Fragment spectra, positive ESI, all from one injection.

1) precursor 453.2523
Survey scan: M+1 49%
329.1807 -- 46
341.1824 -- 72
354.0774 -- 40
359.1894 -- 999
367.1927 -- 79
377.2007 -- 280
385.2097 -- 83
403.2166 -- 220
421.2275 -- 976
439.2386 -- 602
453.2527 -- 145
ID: Unassigned. RT = 13.3 min CE 32.

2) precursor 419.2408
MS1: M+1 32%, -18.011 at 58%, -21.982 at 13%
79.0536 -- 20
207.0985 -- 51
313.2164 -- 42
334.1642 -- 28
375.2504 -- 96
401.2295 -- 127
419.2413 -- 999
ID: C22H36NaO6+; most likely C22H36O6 as [M+Na]+. No structure assigned. Estimated probability 0.95. RT = 13.3 min CE 32.
Annotated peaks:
- 79.0536 = C6H7+
- 207.0985 = C10H16NaO3+
- 313.2164 = C21H29O2+
- 375.2504 = C21H36NaO4+ (loss of CO2)
- 401.2295 = C22H34NaO5+ (loss of H2O)
- 419.2413 = C22H36NaO6+ precursor

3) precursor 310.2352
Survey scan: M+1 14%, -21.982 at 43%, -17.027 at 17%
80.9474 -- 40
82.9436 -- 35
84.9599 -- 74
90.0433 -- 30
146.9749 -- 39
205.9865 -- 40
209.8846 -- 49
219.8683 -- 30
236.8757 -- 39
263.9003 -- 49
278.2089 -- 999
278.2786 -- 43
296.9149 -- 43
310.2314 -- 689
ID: No confident match or formula. RT = 13.4 min CE 32.

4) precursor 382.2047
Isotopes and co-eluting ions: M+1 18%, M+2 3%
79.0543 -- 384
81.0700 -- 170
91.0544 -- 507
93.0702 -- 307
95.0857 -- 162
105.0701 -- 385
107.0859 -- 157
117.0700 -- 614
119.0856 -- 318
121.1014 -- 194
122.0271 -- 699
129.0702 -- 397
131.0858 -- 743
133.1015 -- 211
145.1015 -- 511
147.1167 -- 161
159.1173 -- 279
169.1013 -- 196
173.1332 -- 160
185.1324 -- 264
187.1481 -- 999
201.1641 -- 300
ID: C20H32NO4S+; most likely C20H31NO4S as [M+H]+. No structure assigned. Likely class: Carboxylic acids and derivatives. Estimated probability 0.78. RT = 13.4 min CE 32.
Annotated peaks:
- 79.0543 = C6H7+
- 81.0700 = C6H9+
- 91.0544 = C7H7+
- 93.0702 = C7H9+
- 95.0857 = C7H11+
- 105.0701 = C8H9+
- 107.0859 = C8H11+
- 117.0700 = C9H9+
- 119.0856 = C9H11+
- 121.1014 = C9H13+
- 122.0271 = C3H8NO2S+
- 129.0702 = C10H9+
- 131.0858 = C10H11+
- 133.1015 = C10H13+
- 145.1015 = C11H13+
- 147.1167 = C11H15+
- 159.1173 = C12H15+
- 169.1013 = C13H13+
- 173.1332 = C13H17+
- 185.1324 = C14H17+
- 187.1481 = C14H19+
- 201.1641 = C15H21+

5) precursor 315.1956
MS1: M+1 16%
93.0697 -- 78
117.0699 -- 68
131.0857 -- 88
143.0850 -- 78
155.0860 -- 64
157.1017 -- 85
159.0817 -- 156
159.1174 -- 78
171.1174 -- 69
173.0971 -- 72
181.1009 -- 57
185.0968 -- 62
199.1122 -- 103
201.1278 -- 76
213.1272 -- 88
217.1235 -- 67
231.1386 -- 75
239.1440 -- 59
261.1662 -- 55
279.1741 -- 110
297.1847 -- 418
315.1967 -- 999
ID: Composition C20H27O3+; not identified further. Estimated probability 1.00. RT = 13.4 min CE 32.
Candidates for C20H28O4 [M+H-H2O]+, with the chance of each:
- PGB3 (LMFA03010141), CCC=CCC(O)C=CC1=C(CC=CCCCC(=O)O)C(=O)CC1 0.15
- other 0.85
Annotated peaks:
- 93.0697 = C7H9+
- 117.0699 = C9H9+
- 131.0857 = C10H11+
- 143.0850 = C11H11+
- 155.0860 = C12H11+
- 157.1017 = C12H13+
- 159.1174 = C12H15+
- 171.1174 = C13H15+
- 173.0971 = C12H13O+
- 181.1009 = C14H13+
- 185.0968 = C13H13O+
- 199.1122 = C14H15O+
- 201.1278 = C14H17O+
- 213.1272 = C15H17O+
- 231.1386 = C15H19O2+ (loss of C5H8O)
- 239.1440 = C17H19O+ (loss of C3H8O2)
- 279.1741 = C20H23O+ (loss of 2 H2O)
- 297.1847 = C20H25O2+ (loss of H2O)
- 315.1967 = C20H27O3+ precursor

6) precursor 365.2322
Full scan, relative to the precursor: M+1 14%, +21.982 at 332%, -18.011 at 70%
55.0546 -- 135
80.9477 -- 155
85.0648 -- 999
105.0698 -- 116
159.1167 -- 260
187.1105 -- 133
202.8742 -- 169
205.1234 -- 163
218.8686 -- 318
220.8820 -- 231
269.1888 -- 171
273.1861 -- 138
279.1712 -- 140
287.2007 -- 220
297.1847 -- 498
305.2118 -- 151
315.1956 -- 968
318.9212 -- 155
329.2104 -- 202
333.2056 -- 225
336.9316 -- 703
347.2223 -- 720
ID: Tentative composition C21H33O5+. Estimated probability 0.64. RT = 13.4 min CE 32.
Annotated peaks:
- 55.0546 = C4H7+
- 85.0648 = C5H9O+
- 105.0698 = C8H9+
- 159.1167 = C12H15+
- 205.1234 = C13H17O2+
- 273.1861 = C18H25O2+ (loss of C3H8O3)
- 287.2007 = C19H27O2+ (loss of C2H6O3)
- 297.1847 = C20H25O2+ (loss of CH8O3)
- 305.2118 = C19H29O3+ (loss of C2H4O2)
- 315.1956 = C20H27O3+ (loss of CH6O2)
- 329.2104 = C21H29O3+ (loss of 2 H2O)
- 333.2056 = C20H29O4+ (loss of CH4O)
- 347.2223 = C21H31O4+ (loss of H2O)

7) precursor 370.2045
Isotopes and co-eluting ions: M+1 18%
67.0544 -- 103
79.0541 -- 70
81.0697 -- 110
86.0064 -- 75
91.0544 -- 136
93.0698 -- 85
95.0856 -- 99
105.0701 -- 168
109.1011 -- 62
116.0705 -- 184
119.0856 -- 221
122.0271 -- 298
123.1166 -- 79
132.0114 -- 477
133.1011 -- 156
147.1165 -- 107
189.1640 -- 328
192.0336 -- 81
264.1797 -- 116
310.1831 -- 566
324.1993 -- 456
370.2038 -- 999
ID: Tentative composition C19H32NO4S+. Estimated probability 0.62. RT = 13.4 min CE 32.
Annotated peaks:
- 67.0544 = C5H7+
- 79.0541 = C6H7+
- 81.0697 = C6H9+
- 86.0064 = C3H4NS+
- 91.0544 = C7H7+
- 93.0698 = C7H9+
- 95.0856 = C7H11+
- 105.0701 = C8H9+
- 109.1011 = C8H13+
- 116.0705 = C5H10NO2+
- 119.0856 = C9H11+
- 122.0271 = C3H8NO2S+
- 123.1166 = C9H15+
- 132.0114 = C4H6NO2S+
- 133.1011 = C10H13+
- 147.1165 = C11H15+
- 189.1640 = C14H21+
- 192.0336 = C6H10NO4S+
- 310.1831 = C17H28NO2S+ (loss of C2H4O2)
- 324.1993 = C18H30NO2S+ (loss of CH2O2)
- 370.2038 = C19H32NO4S+ precursor

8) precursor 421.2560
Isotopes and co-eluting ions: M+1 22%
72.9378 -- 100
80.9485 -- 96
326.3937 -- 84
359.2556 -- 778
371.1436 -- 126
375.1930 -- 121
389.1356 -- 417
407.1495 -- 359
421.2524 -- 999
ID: Not annotated. RT = 13.4 min CE 32.

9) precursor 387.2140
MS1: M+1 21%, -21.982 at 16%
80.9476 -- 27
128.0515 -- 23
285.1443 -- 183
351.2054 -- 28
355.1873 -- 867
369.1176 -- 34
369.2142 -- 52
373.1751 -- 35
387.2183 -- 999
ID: Unknown. RT = 13.4 min CE 32.

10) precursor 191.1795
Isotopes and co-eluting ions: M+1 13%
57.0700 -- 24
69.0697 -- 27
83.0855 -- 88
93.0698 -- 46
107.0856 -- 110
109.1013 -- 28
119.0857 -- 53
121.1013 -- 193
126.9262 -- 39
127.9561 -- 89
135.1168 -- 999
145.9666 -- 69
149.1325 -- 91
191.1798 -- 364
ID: Composition C14H23+; not identified further. Estimated probability 1.00. RT = 13.4 min CE 32.
Annotated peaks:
- 83.0855 = C6H11+
- 93.0698 = C7H9+ (loss of C7H14)
- 107.0856 = C8H11+ (loss of C6H12)
- 119.0857 = C9H11+ (loss of C5H12)
- 121.1013 = C9H13+ (loss of C5H10)
- 135.1168 = C10H15+ (loss of C4H8)
- 149.1325 = C11H17+ (loss of C3H6)
- 191.1798 = C14H23+ precursor

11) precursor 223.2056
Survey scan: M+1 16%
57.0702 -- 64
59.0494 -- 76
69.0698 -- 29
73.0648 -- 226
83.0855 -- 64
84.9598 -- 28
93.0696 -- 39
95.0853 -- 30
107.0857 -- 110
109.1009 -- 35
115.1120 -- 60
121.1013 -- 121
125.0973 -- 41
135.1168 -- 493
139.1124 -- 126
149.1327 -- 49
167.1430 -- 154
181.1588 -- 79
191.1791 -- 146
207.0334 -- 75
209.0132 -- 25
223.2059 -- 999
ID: Composition C15H27O+; not identified further. Estimated probability 1.00. RT = 13.4 min CE 32.
Annotated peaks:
- 57.0702 = C4H9+
- 59.0494 = C3H7O+
- 69.0698 = C5H9+
- 73.0648 = C4H9O+
- 83.0855 = C6H11+
- 93.0696 = C7H9+
- 95.0853 = C7H11+
- 107.0857 = C8H11+
- 109.1009 = C8H13+
- 115.1120 = C7H15O+
- 121.1013 = C9H13+
- 135.1168 = C10H15+ (loss of C5H12O)
- 139.1124 = C9H15O+ (loss of C6H12)
- 149.1327 = C11H17+ (loss of C4H10O)
- 167.1430 = C11H19O+ (loss of C4H8)
- 181.1588 = C12H21O+ (loss of C3H6)
- 191.1791 = C14H23+ (loss of CH4O)
- 223.2059 = C15H27O+ precursor

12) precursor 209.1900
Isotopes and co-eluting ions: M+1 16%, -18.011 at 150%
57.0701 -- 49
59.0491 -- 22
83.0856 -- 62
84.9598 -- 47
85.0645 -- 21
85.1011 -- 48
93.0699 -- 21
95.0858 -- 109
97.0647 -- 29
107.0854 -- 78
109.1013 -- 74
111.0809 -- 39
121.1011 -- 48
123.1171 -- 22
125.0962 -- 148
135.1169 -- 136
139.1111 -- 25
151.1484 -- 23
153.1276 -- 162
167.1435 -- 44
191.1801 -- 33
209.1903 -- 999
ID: Composition C14H25O+; not identified further. Estimated probability 1.00. RT = 13.4 min CE 32.
Annotated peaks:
- 57.0701 = C4H9+
- 59.0491 = C3H7O+
- 83.0856 = C6H11+
- 85.0645 = C5H9O+
- 85.1011 = C6H13+
- 93.0699 = C7H9+
- 95.0858 = C7H11+
- 97.0647 = C6H9O+
- 107.0854 = C8H11+
- 109.1013 = C8H13+
- 111.0809 = C7H11O+ (loss of C7H14)
- 121.1011 = C9H13+ (loss of C5H12O)
- 123.1171 = C9H15+ (loss of C5H10O)
- 125.0962 = C8H13O+ (loss of C6H12)
- 135.1169 = C10H15+ (loss of C4H10O)
- 139.1111 = C9H15O+ (loss of C5H10)
- 151.1484 = C11H19+ (loss of C3H6O)
- 153.1276 = C10H17O+ (loss of C4H8)
- 167.1435 = C11H19O+ (loss of C3H6)
- 191.1801 = C14H23+ (loss of H2O)
- 209.1903 = C14H25O+ precursor

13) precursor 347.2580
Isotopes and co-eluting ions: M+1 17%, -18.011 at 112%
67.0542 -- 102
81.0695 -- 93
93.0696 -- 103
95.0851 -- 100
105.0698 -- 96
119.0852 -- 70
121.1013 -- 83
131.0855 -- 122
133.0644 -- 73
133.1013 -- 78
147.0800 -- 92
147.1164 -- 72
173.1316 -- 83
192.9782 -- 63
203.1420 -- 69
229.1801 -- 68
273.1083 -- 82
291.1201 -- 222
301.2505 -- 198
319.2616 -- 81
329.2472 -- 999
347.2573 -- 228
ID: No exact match. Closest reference: Prostaglandin A1, CCCCCC(O)C=CC1C=CC(=O)C1CCCCCCC(=O)O ([M+H-H2O]+ 319.2268), shifted by +28.0313 (+C2H4). (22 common, 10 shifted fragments) That gives C22H35O3+. The formula is firmer than the structure. RT = 13.4 min CE 32.
Annotated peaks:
- 67.0542 = C5H7+
- 81.0695 = C6H9+
- 93.0696 = C7H9+
- 95.0851 = C7H11+
- 105.0698 = C8H9+
- 119.0852 = C9H11+
- 121.1013 = C9H13+
- 131.0855 = C10H11+
- 133.0644 = C9H9O+
- 133.1013 = C10H13+
- 147.0800 = C10H11O+
- 147.1164 = C11H15+
- 329.2472 = C22H33O2+ (loss of H2O)
- 347.2573 = C22H35O3+ precursor

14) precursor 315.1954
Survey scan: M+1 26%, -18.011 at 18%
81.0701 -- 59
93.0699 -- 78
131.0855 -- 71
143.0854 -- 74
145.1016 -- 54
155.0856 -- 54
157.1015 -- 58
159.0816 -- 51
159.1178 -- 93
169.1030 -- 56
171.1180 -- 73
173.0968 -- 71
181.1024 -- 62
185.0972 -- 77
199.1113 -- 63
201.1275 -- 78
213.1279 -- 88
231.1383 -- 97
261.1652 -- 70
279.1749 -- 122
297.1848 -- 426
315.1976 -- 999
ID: Composition C20H27O3+; not identified further. Estimated probability 1.00. RT = 13.4 min CE 32.
Annotated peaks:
- 81.0701 = C6H9+
- 93.0699 = C7H9+
- 131.0855 = C10H11+
- 143.0854 = C11H11+
- 145.1016 = C11H13+
- 155.0856 = C12H11+
- 157.1015 = C12H13+
- 159.1178 = C12H15+
- 173.0968 = C12H13O+
- 185.0972 = C13H13O+
- 199.1113 = C14H15O+
- 201.1275 = C14H17O+
- 213.1279 = C15H17O+
- 231.1383 = C15H19O2+ (loss of C5H8O)
- 279.1749 = C20H23O+ (loss of 2 H2O)
- 297.1848 = C20H25O2+ (loss of H2O)
- 315.1976 = C20H27O3+ precursor

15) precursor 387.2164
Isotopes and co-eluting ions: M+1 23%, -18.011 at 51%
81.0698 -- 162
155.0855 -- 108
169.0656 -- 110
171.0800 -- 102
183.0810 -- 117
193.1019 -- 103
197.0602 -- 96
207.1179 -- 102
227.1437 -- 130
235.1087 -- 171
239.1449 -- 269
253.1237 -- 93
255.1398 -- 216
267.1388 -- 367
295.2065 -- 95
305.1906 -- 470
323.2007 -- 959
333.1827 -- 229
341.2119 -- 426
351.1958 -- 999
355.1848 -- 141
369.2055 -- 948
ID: Composition C23H31O5+; not identified further. Estimated probability 0.99. RT = 13.5 min CE 32.
Annotated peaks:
- 81.0698 = C6H9+
- 155.0855 = C12H11+
- 169.0656 = C12H9O+
- 171.0800 = C12H11O+
- 183.0810 = C13H11O+
- 193.1019 = C15H13+
- 197.0602 = C13H9O2+
- 207.1179 = C16H15+
- 227.1437 = C16H19O+
- 267.1388 = C18H19O2+
- 295.2065 = C21H27O+ (loss of C2H4O4)
- 305.1906 = C22H25O+ (loss of CH6O4)
- 323.2007 = C22H27O2+ (loss of CH2O2 + H2O)
- 341.2119 = C22H29O3+ (loss of CH2O2)
- 351.1958 = C23H27O3+ (loss of 2 H2O)
- 369.2055 = C23H29O4+ (loss of H2O)

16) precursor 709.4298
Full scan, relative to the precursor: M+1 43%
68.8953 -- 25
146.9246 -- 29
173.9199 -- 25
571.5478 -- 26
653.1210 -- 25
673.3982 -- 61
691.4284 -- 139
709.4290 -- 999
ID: No confident match or formula. RT = 13.5 min CE 32.

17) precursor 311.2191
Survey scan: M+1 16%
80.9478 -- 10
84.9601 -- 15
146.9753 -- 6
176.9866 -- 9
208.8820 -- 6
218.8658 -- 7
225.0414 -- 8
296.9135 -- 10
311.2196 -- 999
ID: Unknown. RT = 13.5 min CE 32.

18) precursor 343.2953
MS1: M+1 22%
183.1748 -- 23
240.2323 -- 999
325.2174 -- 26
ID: Composition C19H39N2O3+; not identified further. Likely class: Carboxylic acids and derivatives. Estimated probability 1.00. RT = 13.5 min CE 32.
Annotated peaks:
- 240.2323 = C15H30NO+

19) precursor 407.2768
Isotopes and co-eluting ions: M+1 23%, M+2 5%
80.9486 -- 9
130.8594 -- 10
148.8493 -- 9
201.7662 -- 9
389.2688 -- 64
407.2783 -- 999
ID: Not annotated. RT = 13.5 min CE 32.

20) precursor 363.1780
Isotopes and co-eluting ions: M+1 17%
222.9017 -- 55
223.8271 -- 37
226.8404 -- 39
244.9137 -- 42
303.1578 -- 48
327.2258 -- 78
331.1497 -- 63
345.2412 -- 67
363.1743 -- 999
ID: No confident match or formula. RT = 13.6 min CE 32.

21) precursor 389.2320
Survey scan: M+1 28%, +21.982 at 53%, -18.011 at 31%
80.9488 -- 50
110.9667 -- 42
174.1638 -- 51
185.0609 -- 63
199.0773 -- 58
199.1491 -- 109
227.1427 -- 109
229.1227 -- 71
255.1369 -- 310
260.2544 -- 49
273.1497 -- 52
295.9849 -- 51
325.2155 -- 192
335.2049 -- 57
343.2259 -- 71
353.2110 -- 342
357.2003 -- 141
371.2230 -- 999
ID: Composition C23H33O5+; not identified further. Estimated probability 0.99. RT = 13.6 min CE 32.
Annotated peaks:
- 199.1491 = C15H19+
- 227.1427 = C16H19O+
- 229.1227 = C15H17O2+
- 273.1497 = C17H21O3+
- 325.2155 = C22H29O2+ (loss of CH2O2 + H2O)
- 343.2259 = C22H31O3+ (loss of CH2O2)
- 353.2110 = C23H29O3+ (loss of 2 H2O)
- 371.2230 = C23H31O4+ (loss of H2O)

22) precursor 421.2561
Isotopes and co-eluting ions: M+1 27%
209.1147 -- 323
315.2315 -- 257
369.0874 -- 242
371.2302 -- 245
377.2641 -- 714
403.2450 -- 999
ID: Unassigned. RT = 13.6 min CE 32.

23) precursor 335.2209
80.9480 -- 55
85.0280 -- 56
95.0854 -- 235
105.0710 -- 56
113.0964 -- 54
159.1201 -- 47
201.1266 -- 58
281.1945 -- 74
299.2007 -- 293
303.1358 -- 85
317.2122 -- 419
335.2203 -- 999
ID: Composition C20H31O4+; not identified further. Estimated probability 0.98. RT = 13.6 min CE 32.
Annotated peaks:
- 85.0280 = C4H5O2+
- 95.0854 = C7H11+
- 113.0964 = C7H13O+
- 201.1266 = C14H17O+
- 299.2007 = C20H27O2+ (loss of 2 H2O)
- 317.2122 = C20H29O3+ (loss of H2O)
- 335.2203 = C20H31O4+ precursor

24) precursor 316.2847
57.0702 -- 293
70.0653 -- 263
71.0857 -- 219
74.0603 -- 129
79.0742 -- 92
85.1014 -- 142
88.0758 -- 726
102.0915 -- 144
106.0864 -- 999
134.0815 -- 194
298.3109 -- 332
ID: Composition C18H38NO3+; not identified further. Estimated probability 1.00. RT = 13.7 min CE 32.
Candidates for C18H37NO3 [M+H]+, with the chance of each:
- N,N-bis(2-hydroxyethyl)tetradecanamide, CCCCCCCCCCCCCC(=O)N(CCO)CCO 0.25
- other 0.75
Annotated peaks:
- 57.0702 = C4H9+
- 70.0653 = C4H8N+
- 71.0857 = C5H11+
- 74.0603 = C3H8NO+
- 85.1014 = C6H13+
- 88.0758 = C4H10NO+
- 102.0915 = C5H12NO+
- 106.0864 = C4H12NO2+
- 134.0815 = C5H12NO3+

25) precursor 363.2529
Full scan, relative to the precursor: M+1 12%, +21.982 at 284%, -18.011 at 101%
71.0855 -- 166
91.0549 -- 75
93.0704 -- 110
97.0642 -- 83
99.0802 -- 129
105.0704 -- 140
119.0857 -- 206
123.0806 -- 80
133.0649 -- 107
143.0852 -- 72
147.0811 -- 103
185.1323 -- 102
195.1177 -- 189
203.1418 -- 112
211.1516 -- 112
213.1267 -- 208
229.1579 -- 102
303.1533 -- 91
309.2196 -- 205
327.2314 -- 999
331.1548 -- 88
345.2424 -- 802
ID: Composition C22H35O4+; not identified further. Estimated probability 1.00. RT = 13.7 min CE 32.
Annotated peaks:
- 71.0855 = C5H11+
- 91.0549 = C7H7+
- 93.0704 = C7H9+
- 97.0642 = C6H9O+
- 99.0802 = C6H11O+
- 105.0704 = C8H9+
- 119.0857 = C9H11+
- 123.0806 = C8H11O+
- 133.0649 = C9H9O+
- 143.0852 = C11H11+
- 147.0811 = C10H11O+
- 185.1323 = C14H17+
- 195.1177 = C15H15+
- 229.1579 = C16H21O+
- 327.2314 = C22H31O2+ (loss of 2 H2O)
- 345.2424 = C22H33O3+ (loss of H2O)

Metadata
Sample origin: Homo sapiens
Acquired on: Thermo Q Exactive HF-X Orbitrap
Material: seminal plasma
Birth outcome: Not-live birth
Clinical group: low semen quality
Run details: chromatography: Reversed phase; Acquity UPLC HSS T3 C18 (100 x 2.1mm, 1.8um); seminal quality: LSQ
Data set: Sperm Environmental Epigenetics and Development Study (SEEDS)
